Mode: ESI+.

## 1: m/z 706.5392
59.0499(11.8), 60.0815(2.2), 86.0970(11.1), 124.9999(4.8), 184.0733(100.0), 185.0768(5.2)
Fragment formulas: 124.9999 C2H6O4P+, 86.0970 C5H12N+, 59.0499 C3H7O+. Lipid: PC 30:0 (C38H76NO8P, [M+H]+). tR 3084 s.

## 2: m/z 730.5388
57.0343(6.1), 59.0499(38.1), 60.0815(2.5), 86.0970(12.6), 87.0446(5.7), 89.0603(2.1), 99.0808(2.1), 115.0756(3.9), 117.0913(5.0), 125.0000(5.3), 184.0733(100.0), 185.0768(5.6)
[M+H]+ of PC 32:2, C40H76NO8P (rule-based lipid annotation). tR 3089 s.

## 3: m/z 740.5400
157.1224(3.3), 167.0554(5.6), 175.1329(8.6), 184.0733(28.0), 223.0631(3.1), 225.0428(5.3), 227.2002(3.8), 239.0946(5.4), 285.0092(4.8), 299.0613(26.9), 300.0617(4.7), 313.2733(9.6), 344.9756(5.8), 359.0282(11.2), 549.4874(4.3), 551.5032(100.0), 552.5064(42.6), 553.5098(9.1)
Level 3: PG 32:0 | C38H75O10P | [M+NH4]+. tR 3096 s.

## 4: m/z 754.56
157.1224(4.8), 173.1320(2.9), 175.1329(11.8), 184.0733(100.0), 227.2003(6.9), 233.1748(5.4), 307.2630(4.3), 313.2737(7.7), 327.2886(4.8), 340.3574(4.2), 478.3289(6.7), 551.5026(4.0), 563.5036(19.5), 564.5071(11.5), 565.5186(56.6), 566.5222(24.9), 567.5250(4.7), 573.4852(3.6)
Lipid: PG 33:0 (C39H77O10P, [M+NH4]+). Only the total of carbons and double bonds is known. tR 3143 s.

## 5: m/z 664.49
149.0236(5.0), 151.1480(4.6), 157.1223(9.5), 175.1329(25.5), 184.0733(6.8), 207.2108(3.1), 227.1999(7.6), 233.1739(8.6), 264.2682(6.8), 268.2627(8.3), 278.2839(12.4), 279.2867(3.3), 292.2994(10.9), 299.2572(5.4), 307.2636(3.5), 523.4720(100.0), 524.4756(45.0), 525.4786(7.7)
Precursor ion composition C35H71NO8P+; no structure assigned. tR 3146 s.

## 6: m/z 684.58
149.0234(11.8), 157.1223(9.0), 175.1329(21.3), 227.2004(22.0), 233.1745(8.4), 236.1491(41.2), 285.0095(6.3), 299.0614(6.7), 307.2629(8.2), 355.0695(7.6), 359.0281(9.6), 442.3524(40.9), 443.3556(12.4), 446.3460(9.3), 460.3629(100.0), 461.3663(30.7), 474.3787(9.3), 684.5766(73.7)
DGTS or DGTA betaine lipid; DGTS 30:0; C40H77NO7; [M+H]+. tR 3147 s.

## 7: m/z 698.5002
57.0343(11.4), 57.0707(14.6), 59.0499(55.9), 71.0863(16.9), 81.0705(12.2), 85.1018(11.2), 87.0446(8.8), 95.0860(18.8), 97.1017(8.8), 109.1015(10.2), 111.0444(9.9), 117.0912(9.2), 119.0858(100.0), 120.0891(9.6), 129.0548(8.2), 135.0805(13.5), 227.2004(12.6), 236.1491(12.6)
Level 3: DGTS 32:7 | C42H67NO7 | [M+H]+. tR 3151 s.

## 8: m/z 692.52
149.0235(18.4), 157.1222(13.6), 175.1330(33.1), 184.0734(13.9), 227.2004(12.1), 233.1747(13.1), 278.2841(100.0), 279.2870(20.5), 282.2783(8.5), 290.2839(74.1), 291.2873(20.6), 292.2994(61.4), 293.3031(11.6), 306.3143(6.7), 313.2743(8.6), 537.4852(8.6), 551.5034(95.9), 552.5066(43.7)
Level 4: C37H75NO8P+. tR 3157 s.

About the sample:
Species: Theonella swinhoei
Mass spectrometer: Q Exactive
Preparation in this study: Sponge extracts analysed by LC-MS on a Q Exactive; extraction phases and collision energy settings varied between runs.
Study: Theonella swinhoei (white chemotype)
Accession: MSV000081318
